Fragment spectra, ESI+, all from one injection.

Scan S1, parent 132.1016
{"mz_values": [86.0958,87.0974,90.9458,132.1013], "intensity_values": [100.0,5.3,4.8,54.0], "annotation": ["C5H12N+ (CH2O2 lost)","","","C6H14NO2+ precursor"]}
Interpretation: Likely formula C6H13NO2 ([M+H]+, ion C6H14NO2+). Elutes at 0.4 min.
Candidates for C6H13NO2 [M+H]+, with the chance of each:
- Isoleucine, CCC(C)C(N)C(=O)O, p=30%
- Leucine, CC(C)CC(N)C(=O)O, p=4%
- something else, p=66%

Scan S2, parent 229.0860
{"mz_values": [91.0212,145.0633,145.9556,155.0855,159.9631,175.0404,185.0602,186.0261,187.0375,187.0770,197.0016,201.0544,204.9928,213.0018,213.0563,214.0652,215.0658,229.0867], "intensity_values": [1.6,2.0,1.8,3.6,1.9,18.4,3.0,1.8,5.1,2.5,1.7,3.2,2.5,2.8,5.0,4.7,2.6,100.0], "annotation": ["","C10H9O+ (C4H4O2 lost)","","C12H11+ (C2H2O3 lost)","","C10H7O3+ (C4H6 lost)","C12H9O2+ (C2H4O lost)","","C11H7O3+ (C3H6 lost)","C12H11O2+ (C2H2O lost)","","C12H9O3+ (C2H4 lost)","","","C13H9O3+ (CH4 lost)","","","C14H13O3+ precursor"]}
Interpretation: Composition C14H13O3+; not identified further. Elutes at 0.4 min.
Candidates, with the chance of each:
- angenomalin, C=C(C)C1Cc2c(ccc3ccc(=O)oc23)O1 as [M+H]+, p=14%
- Marmesin, CC(C)(O)C1Cc2cc3ccc(=O)oc3cc2O1 as [M+H-H2O]+, p=9%
- 2-prop-1-en-2-yl-2,3-dihydrofuro[2,3-g]chromen-6-one, C=C(C)C1Cc2cc3oc(=O)ccc3cc2O1 as [M+H]+, p=7%
- something else, p=70%

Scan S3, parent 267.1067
{"mz_values": [85.0279,109.0295,127.0392,136.0612,137.0608,145.0497,163.0613,168.0070,190.9588,196.9216,198.9530,216.9726,220.9011,227.2413,239.0007,242.9256,251.0488,262.9508], "intensity_values": [59.3,11.4,24.6,54.3,10.0,100.0,49.3,12.1,12.1,9.3,9.6,20.4,9.3,8.6,8.6,10.0,11.4,10.0], "annotation": ["C4H5O2+","C6H5O2+","C6H7O3+","","C8H9O2+","C6H9O4+","C6H11O5+","","","","","","","","","","",""]}
Interpretation: Composition C10H19O8+; not identified further. Elutes at 0.5 min.

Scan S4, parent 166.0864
{"mz_values": [84.9587,103.0606,105.0339,106.0310,120.0804,125.9838,130.9605,131.0468,138.9890,143.9956,149.0847,152.9930,162.0088,163.0239,164.0120,166.0859], "intensity_values": [26.1,4.5,2.4,3.5,100.0,5.4,2.8,2.7,3.1,10.1,2.5,4.2,12.9,3.5,2.8,76.5], "annotation": ["","","","","C8H10N+ phenylalanine immonium","","","","","","","","","","","C9H12NO2+ precursor"]}
Interpretation: [M+H]+ of C9H11NO2: Phenylalanine, NC(Cc1ccccc1)C(=O)O. Elutes at 0.7 min.
Candidates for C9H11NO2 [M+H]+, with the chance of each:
- Phenylalanine, NC(Cc1ccccc1)C(=O)O, p=97%
- something else, p=3%

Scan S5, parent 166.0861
{"mz_values": [84.9593,90.9494,103.0514,120.0805,120.9847,121.0851,125.9873,131.0499,134.9537,138.0543,142.9872,143.9747,143.9959,144.9808,145.0003,149.0644,162.0070,166.0859], "intensity_values": [14.3,2.3,3.6,100.0,3.4,5.9,11.4,3.9,2.3,3.1,2.3,2.3,10.7,2.4,2.4,6.0,16.4,90.0], "annotation": ["","","","C8H10N+ phenylalanine immonium","","","","","","","","","","","","","","C9H12NO2+ precursor"]}
Interpretation: [M+H]+ of C9H11NO2: Phenylalanine, NC(Cc1ccccc1)C(=O)O. Elutes at 0.7 min.
Candidates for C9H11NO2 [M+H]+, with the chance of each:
- Phenylalanine, NC(Cc1ccccc1)C(=O)O, p=96%
- something else, p=4%

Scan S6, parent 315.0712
{"mz_values": [77.0399,105.0332,129.0153,149.0584,150.0611,152.9517,165.0430,177.0666,187.0240,256.1465,273.8918,291.9085,294.9183,297.0606,303.9115,307.9365,312.9295,313.1439], "intensity_values": [14.9,100.0,7.5,33.2,11.0,5.7,6.6,8.3,10.8,7.0,10.8,5.5,16.3,7.9,5.9,5.9,9.0,7.5], "annotation": ["C6H5+","C7H5O+","","C9H9O2+","","","","","C7H7O6+","","","","","C13H13O8+ (H2O lost)","","","",""]}
Interpretation: Composition C13H15O9+; not identified further. This ion alone may not settle the call. Elutes at 1.2 min.

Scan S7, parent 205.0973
{"mz_values": [118.0658,132.0802,142.0690,143.0725,144.0457,144.0825,146.0605,147.0605,159.0935,160.0930,170.0607,188.0256,188.0702,189.0705,205.0985], "intensity_values": [8.2,4.3,3.1,2.6,2.9,13.2,31.2,3.3,5.5,3.1,5.4,2.1,100.0,5.2,26.8], "annotation": ["C8H8N+ (C3H5NO2 lost)","C9H10N+ (C2H3NO2 lost)","","","","","C9H8NO+ (C2H5NO lost)","","","","C11H8NO+ (H2O + NH3 lost)","","C11H10NO2+ (NH3 lost)","","C11H13N2O2+ precursor"]}
Interpretation: Putatively Tryptophan (C11H12N2O2, [M+H]+): NC(Cc1c[nH]c2ccccc12)C(=O)O Could also be O=C(O)CNCc1c[nH]c2ccccc12. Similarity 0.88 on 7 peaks. Elutes at 1.4 min.

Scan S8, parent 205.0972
{"mz_values": [118.0652,130.0650,132.0810,142.0650,143.0708,144.0812,146.0594,147.0628,159.0896,170.0623,188.0708,189.0723,205.0966], "intensity_values": [8.6,2.2,3.7,2.3,5.5,7.0,25.7,4.1,4.1,2.7,100.0,12.7,28.2], "annotation": ["C8H8N+ (C3H5NO2 lost)","","C9H10N+ (C2H3NO2 lost)","","","C10H10N+ (CH3NO2 lost)","C9H8NO+ (C2H5NO lost)","","","","C11H10NO2+ (NH3 lost)","","C11H13N2O2+ precursor"]}
Interpretation: [M+H]+ of Tryptophan (C11H12N2O2); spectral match. c1(CC(N)C(=O)O)c[nH]c2ccccc12 Could also be O=C(O)CNCc1c[nH]c2ccccc12. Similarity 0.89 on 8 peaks. Elutes at 1.5 min.

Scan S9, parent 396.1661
{"mz_values": [175.0641,189.0776,190.0877,191.0900,216.1044,234.1132,235.1184,396.1667], "intensity_values": [7.5,4.1,11.4,2.6,3.4,100.0,13.7,68.5], "annotation": ["","","C11H12NO2+","","","C13H16NO3+","","C19H26NO8+ precursor"]}
Interpretation: Likely formula C19H25NO8 ([M+H]+, ion C19H26NO8+). Elutes at 1.5 min.
Candidates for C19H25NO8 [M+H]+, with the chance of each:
- CC(O)Cc1cc(=O)c2cc(OC3OC(CO)C(O)C(O)C3O)ccc2n1C (in silico), p=12%
- something else, p=88%

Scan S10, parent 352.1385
{"mz_values": [85.0304,130.0661,144.0827,173.0844,190.0872,191.0901,272.0924,350.1405,352.1402], "intensity_values": [1.1,1.0,2.6,2.1,48.5,4.2,1.1,1.4,100.0], "annotation": ["","","","","C11H12NO2+","","","","C17H22NO7+ precursor"]}
Interpretation: Likely formula C17H21NO7 ([M+H]+, ion C17H22NO7+). Elutes at 1.6 min.
Candidates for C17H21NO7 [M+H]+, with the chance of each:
- Cn1c(=O)cc(COC2OC(CO)C(O)C(O)C2O)c2ccccc21 (in silico), p=9%
- Cn1c(COC2OC(CO)C(O)C(O)C2O)cc(=O)c2ccccc21 (in silico), p=8%
- something else, p=83%

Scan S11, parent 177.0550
{"mz_values": [84.9624,98.9879,117.0340,125.0021,133.0885,134.0407,136.9994,142.1557,145.0289,146.9610,149.0589,154.0085,156.0491,157.9677,158.0270,158.9759,159.1198,177.0545], "intensity_values": [4.9,5.4,23.4,5.4,4.5,5.8,6.2,5.2,49.5,4.7,12.5,4.9,4.7,8.4,6.0,4.7,8.4,100.0], "annotation": ["","","C8H5O+ (C2H4O2 lost)","","","","","","C9H5O2+ (CH4O lost)","","C9H9O2+ (CO lost)","","","","","","","C10H9O3+ precursor"]}
Interpretation: Likely formula C10H8O3 ([M+H]+, ion C10H9O3+). Elutes at 1.6 min.

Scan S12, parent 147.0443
{"mz_values": [78.9969,84.9580,88.9537,91.0564,119.0483,144.9802,147.0433], "intensity_values": [1.1,0.9,1.1,3.1,25.7,1.4,100.0], "annotation": ["","","","","C8H7O+ (CO lost)","","C9H7O2+ precursor"]}
Interpretation: Composition C9H7O2+; not identified further. Elutes at 1.7 min.

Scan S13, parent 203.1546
{"mz_values": [144.0811,145.0842,203.1543], "intensity_values": [100.0,11.5,81.6], "annotation": ["C10H10N+ (C3H9N lost)","","C13H19N2+ precursor"]}
Interpretation: Composition C13H19N2+; not identified further. Elutes at 1.8 min.
Candidates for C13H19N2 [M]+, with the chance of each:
- N,N,N-trimethyltryptamine, C[N+](C)(C)CCc1c[nH]c2ccccc12, p=30%
- something else, p=70%

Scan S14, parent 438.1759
{"mz_values": [97.0267,176.0736,177.0729,200.0701,203.1815,204.0656,205.0732,221.1905,226.0843,228.0662,258.1139,258.2130,259.1133,276.1232,277.1254,278.1308,325.7080,438.1750], "intensity_values": [3.5,3.1,3.6,3.9,4.1,40.8,6.2,2.7,9.1,5.6,69.1,2.8,9.1,81.8,14.3,3.9,2.7,100.0], "annotation": ["","","","C12H10NO2+","","C11H10NO3+","","","","C13H10NO3+","C15H16NO3+","","C19H15O+","C15H18NO4+","","","","C21H28NO9+ precursor"]}
Interpretation: Likely formula C21H27NO9 ([M+H]+, ion C21H28NO9+). Likely class: Quinolines and derivatives. Elutes at 1.9 min.

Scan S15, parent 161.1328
{"mz_values": [80.0587,81.0702,84.9599,93.0710,105.0689,119.0865,131.0914,161.1329], "intensity_values": [6.9,17.0,6.9,16.4,36.6,32.8,4.4,100.0], "annotation": ["","C6H9+ (C6H8 lost)","","C7H9+ (C5H8 lost)","C8H9+ (C4H8 lost)","C9H11+ (C3H6 lost)","","C12H17+ precursor"]}
Interpretation: Composition C12H17+; not identified further. Elutes at 2.0 min.

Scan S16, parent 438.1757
{"mz_values": [145.0557,147.0536,158.0999,174.0576,188.0704,193.0508,202.0873,216.1011,218.0809,230.1158,258.1121,259.1105,276.0945,276.1233,277.1286,300.6789,417.1512,438.1764], "intensity_values": [2.6,2.9,2.6,6.2,8.9,7.8,5.6,20.5,6.2,6.3,15.7,4.2,3.3,38.1,4.2,3.0,2.7,100.0], "annotation": ["","","","","C11H10NO2+","C10H9O4+","C12H12NO2+","C13H14NO2+","C12H12NO3+","C14H16NO2+","C15H16NO3+","C19H15O+","","C15H18NO4+","","","","C21H28NO9+ precursor"]}
Interpretation: Likely formula C21H27NO9 ([M+H]+, ion C21H28NO9+). Elutes at 2.1 min.

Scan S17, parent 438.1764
{"mz_values": [204.0658,205.0684,226.0869,228.0649,258.1123,259.1167,276.1235,277.1255,438.1764], "intensity_values": [20.5,3.5,4.0,2.3,18.6,3.4,68.3,10.0,100.0], "annotation": ["C11H10NO3+","","C14H12NO2+","","C15H16NO3+","","C15H18NO4+","","C21H28NO9+ precursor"]}
Interpretation: Likely formula C21H27NO9 ([M+H]+, ion C21H28NO9+). Elutes at 2.3 min.

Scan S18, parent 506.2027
{"mz_values": [94.0430,109.0265,119.0490,121.0641,122.0610,138.0922,147.0432,175.0390,176.0399,207.0655,208.0675,309.9725,351.1131,369.1151,457.1389,488.1781,504.1654,506.2006], "intensity_values": [2.2,2.4,2.6,22.2,5.4,14.2,10.0,27.7,3.5,100.0,7.9,2.5,5.1,14.0,2.3,3.2,2.7,29.7], "annotation": ["","","","C8H9O+","C7H8NO+","C8H12NO+","C9H7O2+","C10H7O3+","","C11H11O4+","","","","C17H21O9+","","","","C25H32NO10+ precursor"]}
Interpretation: Likely formula C25H31NO10 ([M+H]+, ion C25H32NO10+). Elutes at 2.4 min.
Candidates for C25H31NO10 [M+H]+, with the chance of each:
- COc1cc(C=CC(=O)OCC2OC(Oc3ccc(CCN)cc3)C(O)C(O)C2O)cc(OC)c1O (in silico), p=19%
- something else, p=81%

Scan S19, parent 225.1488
{"mz_values": [105.0716,111.0802,123.0781,137.1019,137.1346,138.0082,141.0596,151.0717,159.9671,164.0678,165.1272,179.1450,184.9705,189.1652,200.9992,207.1393,220.1663,225.1503], "intensity_values": [9.3,36.0,16.7,11.9,19.1,9.5,8.6,14.1,16.9,8.6,10.5,19.8,10.7,9.5,8.8,100.0,8.4,93.6], "annotation": ["","C7H11O+","","","","","","","","","C11H17O+ (C2H4O2 lost)","","","","","C13H19O2+ (H2O lost)","","C13H21O3+ precursor"]}
Interpretation: Composition C13H21O3+; not identified further. Elutes at 2.5 min.
Candidates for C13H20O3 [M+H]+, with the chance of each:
- CC12CCC(C(CCC(=O)O)C1=O)C2(C)C, p=14%
- Cadopherone D, CCC(C)C1=C2C(=O)OCC2C(C)C(C)O1, p=8%
- Cadopherone A, CCC(C)C1=C2C(=O)OC(C)C(C)C2CO1, p=5%
- something else, p=73%

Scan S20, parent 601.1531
{"mz_values": [85.0286,129.0552,167.0714,285.1302,313.0730,387.0350,405.0524,417.0463,436.2023,437.0847,438.0929,455.0949,456.1010,525.1130,598.1498,598.6479,599.1611,601.1511], "intensity_values": [6.5,2.9,3.3,9.4,5.6,3.5,5.8,3.6,2.5,6.6,5.0,21.4,10.6,7.3,7.3,6.7,3.0,100.0], "annotation": ["C4H5O2+","C6H9O3+","C9H11O3+","C12H22NaO6+","","","","","","C21H18NaO9+","","C21H20NaO10+","","","","","","C27H30NaO14+ precursor"]}
Interpretation: [M+Na]+ of C27H30O14: Vitexin-2''-O-rhamnoside, CC1OC(OC2C(c3c(O)cc(O)c4c(=O)cc(-c5ccc(O)cc5)oc34)OC(CO)C(O)C2O)C(O)C(O)C1O, or an isomer much like it. Elutes at 2.6 min.
Candidates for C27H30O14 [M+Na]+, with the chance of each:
- Vitexin-2''-O-rhamnoside, CC1OC(OC2C(c3c(O)cc(O)c4c(=O)cc(-c5ccc(O)cc5)oc34)OC(CO)C(O)C2O)C(O)C(O)C1O, p=44%
- CC1OC(OC2C(c3cc(-c4cc(=O)c5c(O)cc(O)cc5o4)ccc3O)OC(CO)C(O)C2O)C(O)C(O)C1O, p=9%
- isovitexin 2''-O-rhamnoside, CC1OC(OC2C(c3c(O)cc4oc(-c5ccc(O)cc5)cc(=O)c4c3O)OC(CO)C(O)C2O)C(O)C(O)C1O, p=3%
- something else, p=44%

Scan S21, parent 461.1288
{"mz_values": [85.0278,87.0083,127.0393,146.0480,151.0399,159.0300,163.0417,195.0659,198.0509,211.0997,213.0762,214.0818,231.0510,298.1433,305.0779,310.1259,321.8827,346.0759], "intensity_values": [5.3,4.2,6.5,3.5,3.2,7.3,5.2,27.7,9.3,2.9,100.0,16.2,7.5,5.9,3.0,3.4,4.3,3.2], "annotation": ["C4H5O2+","C3H3O3+","C6H7O3+","","","C6H7O5+","","C10H11O4+","","","C10H13O5+","","C9H11O7+","","","","",""]}
Interpretation: Likely formula C19H24O13 ([M+H]+, ion C19H25O13+). Elutes at 2.7 min.

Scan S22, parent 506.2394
{"mz_values": [95.0487,97.0290,134.0658,161.0572,161.1291,207.0656,237.1313,375.1844,376.1836,389.1779,425.1955,426.2034,427.2106,428.2147,429.1889,462.1908,471.2011,472.2079], "intensity_values": [16.0,8.0,8.6,18.8,10.3,11.2,8.6,36.5,9.9,6.8,53.6,15.5,14.7,6.8,6.8,9.0,100.0,25.0], "annotation": ["C6H7O+","C5H5O2+","","","","C11H11O4+","C10H21O6+","","","","C25H29O6+ (CH7NO3 lost)","","C25H31O6+ (CH5NO3 lost)","","C24H29O7+ (C2H7NO2 lost)","","C26H31O8+ (H2O + NH3 lost)",""]}
Interpretation: Composition C26H36NO9+; not identified further. Elutes at 2.7 min.

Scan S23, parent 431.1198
{"mz_values": [85.0279,137.0582,165.0547,183.0655,184.0677,429.1306,431.1147], "intensity_values": [2.5,6.6,16.2,100.0,14.5,3.1,6.1], "annotation": ["","C8H9O2+","C9H9O3+","C9H11O4+","","","C18H23O12+ precursor"]}
Interpretation: Likely formula C18H22O12 ([M+H]+, ion C18H23O12+). Elutes at 2.9 min.

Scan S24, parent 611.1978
{"mz_values": [85.0290,129.0532,147.0660,153.0175,177.0537,195.0288,286.0461,288.0867,301.0711,303.0877,304.0928,345.0995,431.1328,449.1441,450.1406,463.1319,465.1400,609.2942], "intensity_values": [7.0,6.9,4.4,6.0,9.5,3.9,3.8,4.6,15.6,100.0,13.1,3.5,6.6,11.7,5.6,4.7,14.0,3.0], "annotation": ["C4H5O2+","C6H9O3+","C6H11O4+","C7H5O4+","C10H9O3+","C9H7O5+","","","C16H13O6+","C16H15O6+","","","C22H23O9+","C22H25O10+","","","C22H25O11+",""]}
Interpretation: [M+H]+ of C28H34O15. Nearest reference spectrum Hesperidin, COc1ccc(C2CC(=O)c3c(O)cc(OC4OC(COC5OC(C)C(O)C(O)C5O)C(O)C(O)C4O)cc3O2)cc1O; the fit is partial, so an isomer is as likely. Ambiguous: Neohesperidin (COc1ccc(C2CC(=O)c3c(O)cc(OC4OC(CO)C(O)C(O)C4OC4OC(C)C(O)C(O)C4O)cc3O2)cc1O) fits too. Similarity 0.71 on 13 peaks. Elutes at 2.9 min.

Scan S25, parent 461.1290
{"mz_values": [135.0441,163.0398,180.0408,183.0309,195.0660,198.0531,213.0762,214.0796,232.0681,459.1618], "intensity_values": [2.6,4.8,9.5,2.9,10.4,3.3,100.0,12.0,3.7,12.6], "annotation": ["","C9H7O3+","","","C10H11O4+","","C10H13O5+","","",""]}
Interpretation: Likely formula C19H24O13 ([M+H]+, ion C19H25O13+). Elutes at 2.9 min.

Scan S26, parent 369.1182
{"mz_values": [119.0508,145.0290,147.0446,148.0465,157.0410,175.0391,176.0453,179.0746,207.0651,208.0673,209.0710,225.0835,309.0954,351.1052,369.1177], "intensity_values": [8.6,2.2,13.8,2.3,3.3,32.9,4.1,2.7,100.0,13.4,2.7,2.6,2.2,17.6,24.0], "annotation": ["","","C9H7O2+","","","C10H7O3+","","","C11H11O4+","","","","","C17H19O8+ (H2O lost)","C17H21O9+ precursor"]}
Interpretation: Composition C17H21O9+; not identified further. Elutes at 2.9 min.

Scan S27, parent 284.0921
{"mz_values": [105.0322,158.0624,186.0549,219.0170,224.1090,228.0658,229.0700,256.0602,257.0634,263.0078,284.0924], "intensity_values": [2.8,1.7,1.9,1.6,5.3,63.7,9.1,25.9,2.3,1.7,100.0], "annotation": ["C7H5O+","","","","","C13H10NO3+ (C3H4O lost)","","C14H10NO4+ (C2H4 lost)","","","C16H14NO4+ precursor"]}
Interpretation: Composition C16H14NO4+; not identified further. Elutes at 3.1 min.

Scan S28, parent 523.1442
{"mz_values": [119.0484,134.0618,147.0426,175.0395,207.0354,207.0658,208.0694,259.0609,275.0880,351.1035,369.1195,395.4882,440.1118,498.4921,498.9957,507.4961,507.9959,508.4928], "intensity_values": [5.2,3.0,12.2,19.0,3.6,100.0,7.7,3.4,5.1,4.0,12.0,6.1,3.2,8.9,3.8,14.0,3.2,3.3], "annotation": ["C8H7O+","","C9H7O2+","C10H7O3+","","C11H11O4+","","","","","C17H21O9+","","","","","","",""]}
Interpretation: Likely formula C24H26O13 ([M+H]+, ion C24H27O13+). Elutes at 3.1 min.

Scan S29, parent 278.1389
{"mz_values": [115.0557,141.0695,143.0496,145.0637,168.0837,169.0653,170.0721,171.0818,173.0578,186.0676,188.0854,196.0741,201.0933,213.0899,214.0872,219.0995,228.1004,278.1377], "intensity_values": [16.8,30.2,19.2,20.7,26.3,24.4,37.7,22.5,26.7,17.1,39.6,23.0,50.9,41.6,19.5,82.5,26.7,100.0], "annotation": ["C9H7+","C11H9+","C10H7O+","C10H9O+","","C12H9O+","","C12H11O+","","","","C13H10NO+ (C2H10O3 lost)","","C14H13O2+ (CH7NO2 lost)","C13H12NO2+ (C2H8O2 lost)","C13H15O3+ (C2H5NO lost)","C14H14NO2+ (CH6O2 lost)","C15H20NO4+ precursor"]}
Interpretation: Composition C15H20NO4+; not identified further. Elutes at 3.8 min.

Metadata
Organism or sample type: Citrus sinensis
Instrument: maXis 4G
Preparation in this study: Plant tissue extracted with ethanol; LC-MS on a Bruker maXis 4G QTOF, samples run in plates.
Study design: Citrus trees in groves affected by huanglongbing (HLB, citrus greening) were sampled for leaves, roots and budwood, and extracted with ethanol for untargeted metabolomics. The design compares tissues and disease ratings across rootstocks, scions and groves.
Run details: hlb disease rating: 1; health: Survivor; strain: Parson Brown; genotype: rootstock: Sour Orange; material: Roots
Data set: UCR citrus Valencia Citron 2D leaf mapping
